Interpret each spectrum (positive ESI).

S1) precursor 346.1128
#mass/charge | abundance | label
311.075 | 669 | C14H15O8+ loss of H2O + NH3
293.065 | 949 | C14H13O7+ loss of 2 H2O + NH3
275.054 | 190 | C14H11O6+ loss of H9NO3
249.076 | 147 | C13H13O5+ loss of CH7NO4
247.060 | 118 | C13H11O5+ loss of CH9NO4
219.065 | 123 | C12H11O4+
194.065 | 170 | C6H12NO6+
190.956 | 120 | 
190.874 | 126 | 
177.054 | 130 | C10H9O3+
170.081 | 587 | C8H12NO3+
153.054 | 1000 | C8H9O3+
135.043 | 121 | C8H7O2+
107.049 | 475 | C7H7O+
Identity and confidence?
The ion is C14H20NO9+. tR 238 s.

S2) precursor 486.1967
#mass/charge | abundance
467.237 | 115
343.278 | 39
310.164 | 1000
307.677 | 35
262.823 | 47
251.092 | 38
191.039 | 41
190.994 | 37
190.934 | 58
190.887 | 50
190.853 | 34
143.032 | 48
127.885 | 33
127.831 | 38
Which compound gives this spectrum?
Unknown. tR 245 s.

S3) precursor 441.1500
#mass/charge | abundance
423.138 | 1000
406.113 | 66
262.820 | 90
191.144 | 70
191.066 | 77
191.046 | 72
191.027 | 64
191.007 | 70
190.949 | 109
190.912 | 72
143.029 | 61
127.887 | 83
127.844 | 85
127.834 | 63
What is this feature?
Not annotated. tR 267 s.

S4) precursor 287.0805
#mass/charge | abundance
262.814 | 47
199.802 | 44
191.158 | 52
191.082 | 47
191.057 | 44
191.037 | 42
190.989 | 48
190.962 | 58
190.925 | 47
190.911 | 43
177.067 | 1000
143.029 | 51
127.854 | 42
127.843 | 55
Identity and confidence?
No confident match or formula. tR 282 s.

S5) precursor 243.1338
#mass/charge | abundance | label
226.107 | 1000 | C11H16NO4+ loss of NH3
225.123 | 614 | C11H17N2O3+ loss of H2O
198.112 | 84 | C10H16NO3+ loss of CH3NO
197.128 | 52 | C10H17N2O2+ loss of CH2O2
191.044 | 12 | 
190.969 | 14 | 
147.076 | 49 | C5H11N2O3+ loss of C6H8O
143.033 | 13 | 
130.049 | 220 | C5H8NO3+
129.066 | 80 | C5H9N2O2+
127.920 | 14 | 
114.091 | 35 | 
101.071 | 56 | C4H9N2O+
84.044 | 42 | C4H6NO+
What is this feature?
C11H19N2O4+; most likely C11H18N2O4 as [M+H]+. No structure assigned. Likely class: Carboxylic acids and derivatives. tR 283 s.

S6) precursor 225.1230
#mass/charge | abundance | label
207.108 | 37 | 
207.051 | 327 | 
197.128 | 1000 | C10H17N2O2+ loss of CO
190.975 | 21 | 
180.101 | 34 | 
177.057 | 23 | 
161.063 | 248 | 
143.052 | 29 | 
141.065 | 57 | C6H9N2O2+ loss of C5H8O
129.065 | 155 | C5H9N2O2+ loss of C6H8O
127.859 | 20 | 
114.091 | 195 | C6H12NO+
113.059 | 62 | C6H9O2+
84.044 | 19 | 
Which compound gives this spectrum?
The ion is C11H17N2O3+. Another ion of the same compound would help confirm this. tR 284 s.

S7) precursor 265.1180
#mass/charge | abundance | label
248.092 | 809 | C13H14NO4+ loss of NH3
247.108 | 430 | C13H15N2O3+ loss of H2O
220.097 | 20 | 
219.113 | 44 | 
147.076 | 63 | C5H11N2O3+
136.075 | 61 | C8H10NO+
130.050 | 1000 | C5H8NO3+
129.066 | 127 | C5H9N2O2+
91.053 | 10 | C7H7+
84.044 | 42 | C4H6NO+
Identity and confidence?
Level 3: C13H16N2O4 | [M+H]+ | Phenylacetylglutamine or isomer | NC(=O)CCC(NC(=O)Cc1ccccc1)C(=O)O. Belongs to Organic acids and derivatives / Carboxylic acids and derivatives. tR 290 s.

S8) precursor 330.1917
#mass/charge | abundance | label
271.117 | 34 | 
253.107 | 214 | C13H17O5+ loss of C3H11NO
169.086 | 86 | C9H13O3+
154.086 | 148 | C8H12NO2+
151.075 | 1000 | C9H11O2+
144.102 | 20 | 
123.080 | 158 | C8H11O+
Which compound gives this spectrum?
The ion is C16H28NO6+. tR 303 s.

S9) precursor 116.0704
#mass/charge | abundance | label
112.917 | 29 | 
112.914 | 28 | 
98.135 | 32 | 
94.960 | 40 | 
86.962 | 31 | 
70.921 | 82 | 
70.065 | 1000 | C4H8N+ loss of CH2O2
59.008 | 33 | 
51.916 | 43 | 
Annotation?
C5H10NO2+; most likely C5H9NO2 as [M+H]+. No structure assigned. Likely class: Carboxylic acids and derivatives. tR 306 s.
Possible structures for C5H9NO2 [M+H]+ (probability): Proline, O=C(O)C1CCCN1 0.45; not listed 0.55

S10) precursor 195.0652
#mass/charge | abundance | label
190.975 | 74 | 
177.092 | 94 | 
177.054 | 1000 | C10H9O3+ loss of H2O
168.047 | 84 | 
167.070 | 356 | C9H11O3+ loss of CO
153.054 | 899 | C8H9O3+ loss of C2H2O
149.059 | 280 | C9H9O2+ loss of CH2O2
138.066 | 209 | 
135.043 | 91 | C8H7O2+ loss of C2H4O2
127.039 | 231 | C6H7O3+ loss of C4H4O
125.059 | 114 | C7H9O2+ loss of C3H2O2
99.043 | 131 | C5H7O2+ loss of C5H4O2
97.005 | 55 | 
81.033 | 160 | C5H5O+
Annotation?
C10H11O4+; most likely C10H10O4 as [M+H]+. No structure assigned. tR 307 s.

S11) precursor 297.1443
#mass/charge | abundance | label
279.175 | 48 | 
279.133 | 240 | C14H19N2O4+ loss of H2O
255.134 | 1000 | C12H19N2O4+ loss of C2H2O
237.123 | 641 | C12H17N2O3+ loss of C2H4O2
219.112 | 91 | C12H15N2O2+ loss of C2H6O3
209.128 | 299 | C11H17N2O2+ loss of C3H4O3
195.113 | 105 | C10H15N2O2+
192.101 | 115 | C11H14NO2+
191.079 | 52 | 
191.000 | 51 | 
190.885 | 69 | 
150.091 | 198 | C9H12NO+
143.030 | 49 | 
127.844 | 49 | 
Annotation?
C14H21N2O5+; most likely C14H20N2O5 as [M+H]+. No structure assigned. Likely class: Carboxylic acids and derivatives. tR 326 s.

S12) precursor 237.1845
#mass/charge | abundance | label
219.174 | 1000 | C15H23O+ loss of H2O
219.138 | 169 | 
219.102 | 156 | 
201.163 | 280 | C15H21+ loss of 2 H2O
181.122 | 263 | C11H17O2+ loss of C4H8
177.163 | 414 | C13H21+ loss of C2H4O2
167.106 | 162 | C10H15O2+ loss of C5H10
137.132 | 240 | C10H17+
123.117 | 167 | C9H15+
121.101 | 278 | C9H13+
109.101 | 458 | C8H13+
107.085 | 123 | C8H11+
95.085 | 446 | C7H11+
81.069 | 116 | C6H9+
What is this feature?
The ion is C15H25O2+. tR 333 s.

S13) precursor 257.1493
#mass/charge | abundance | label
240.123 | 1000 | C12H18NO4+ loss of NH3
239.139 | 77 | C12H19N2O3+ loss of H2O
212.128 | 114 | C11H18NO3+ loss of CH3NO
211.144 | 34 | 
194.117 | 13 | 
147.076 | 85 | C5H11N2O3+
130.049 | 213 | C5H8NO3+
129.065 | 142 | C5H9N2O2+
128.107 | 51 | C7H14NO+
111.080 | 55 | C7H11O+
101.070 | 35 | 
84.044 | 31 | 
83.060 | 13 | 
What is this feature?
C12H21N2O4+; most likely C12H20N2O4 as [M+H]+. No structure assigned. Likely class: Carboxylic acids and derivatives. tR 344 s.

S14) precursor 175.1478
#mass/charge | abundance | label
173.064 | 32 | 
157.101 | 21 | 
147.116 | 217 | C11H15+ loss of C2H4
147.080 | 15 | 
143.028 | 20 | 
133.101 | 1000 | C10H13+ loss of C3H6
127.873 | 21 | 
119.085 | 627 | C9H11+ loss of C4H8
107.085 | 29 | 
105.069 | 118 | C8H9+ loss of C5H10
95.085 | 90 | C7H11+ loss of C6H8
93.070 | 14 | 
81.070 | 82 | C6H9+ loss of C7H10
76.917 | 14 | 
Annotation?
The ion is C13H19+. tR 348 s.
Possible structures for C13H20O [M+H-H2O]+ (probability): 2,5,5-trimethyl-1,3,6,7-tetrahydronaphthalen-2-ol, CC1(O)CC=C2C(=CCCC2(C)C)C1 0.12; CC1=CC2=CC(O)CC(C)(C)C2CC1 (in silico) 0.03; not listed 0.85

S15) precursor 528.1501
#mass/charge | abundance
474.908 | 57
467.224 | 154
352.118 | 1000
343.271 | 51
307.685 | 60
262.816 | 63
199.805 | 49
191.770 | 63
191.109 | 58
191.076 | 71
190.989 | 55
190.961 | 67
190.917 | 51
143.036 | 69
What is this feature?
No confident match or formula. tR 351 s.

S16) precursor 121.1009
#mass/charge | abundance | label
105.070 | 122 | C8H9+ loss of CH4
95.899 | 44 | 
93.069 | 1000 | C7H9+ loss of C2H4
79.054 | 167 | C6H7+ loss of C3H6
76.920 | 60 | 
70.921 | 70 | 
52.966 | 33 | 
Identity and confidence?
The ion is C9H13+. tR 358 s.
Possible structures for C9H14O [M+H-H2O]+ (probability): 5-prop-1-en-2-ylcyclohex-2-en-1-ol, C=C(C)C1CC=CC(O)C1 0.06; 2-methylocta-3,5,7-trien-2-ol, C=CC=CC=CC(C)(C)O 0.05; not listed 0.89

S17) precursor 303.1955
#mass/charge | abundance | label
285.184 | 853 | C19H25O2+ loss of H2O
267.173 | 28 | 
257.189 | 1000 | C18H25O+ loss of CH2O2
245.154 | 42 | C16H21O2+ loss of C3H6O
239.179 | 124 | C18H23+ loss of CH2O2 + H2O
227.143 | 67 | C16H19O+ loss of C3H8O2
199.148 | 21 | 
191.774 | 18 | 
191.102 | 17 | 
191.071 | 14 | 
190.996 | 14 | 
143.037 | 15 | 
127.916 | 13 | 
127.865 | 15 | 
What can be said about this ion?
C19H27O3+; most likely C19H26O3 as [M+H]+. No structure assigned. tR 386 s.

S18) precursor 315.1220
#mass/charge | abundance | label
297.220 | 96 | 
297.111 | 1000 | C18H17O4+ loss of H2O
279.100 | 85 | C18H15O3+ loss of 2 H2O
262.812 | 78 | 
193.085 | 796 | C11H13O3+
191.780 | 88 | 
191.096 | 68 | 
191.054 | 88 | 
191.035 | 68 | 
190.982 | 84 | 
190.954 | 84 | 
143.042 | 76 | 
133.065 | 79 | C9H9O+
127.856 | 69 | 
Which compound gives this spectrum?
The ion is C18H19O5+. tR 390 s.

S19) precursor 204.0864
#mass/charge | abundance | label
191.776 | 108 | 
191.158 | 90 | 
191.083 | 97 | 
191.047 | 79 | 
191.021 | 94 | 
190.931 | 92 | 
186.076 | 1000 | C8H12NO4+ loss of H2O
168.065 | 422 | C8H10NO3+ loss of 2 H2O
156.987 | 80 | 
143.039 | 97 | 
138.055 | 280 | C7H8NO2+ loss of CH6O3
127.848 | 109 | 
127.827 | 90 | 
126.055 | 302 | C6H8NO2+ loss of C2H6O3
Which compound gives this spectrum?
The ion is C8H14NO5+. tR 405 s.

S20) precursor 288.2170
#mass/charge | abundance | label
270.243 | 120 | 
262.808 | 51 | 
229.143 | 1000 | C12H21O4+ loss of C3H9N
199.804 | 53 | 
191.769 | 80 | 
191.153 | 52 | 
191.079 | 83 | 
191.020 | 78 | 
190.953 | 64 | 
178.070 | 75 | 
127.889 | 50 | 
127.878 | 87 | 
85.028 | 124 | C4H5O2+
70.921 | 66 | 
Identity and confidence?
The ion is C15H30NO4+. tR 411 s.

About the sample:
Species: Homo sapiens
MS platform: LTQ Orbitrap
Sample: material: urine; treatment: bilberry (Vaccinium myrtillus) supplement; time: 60 min; method: positive ionization, DDA, LTQ Orbitrap
Project: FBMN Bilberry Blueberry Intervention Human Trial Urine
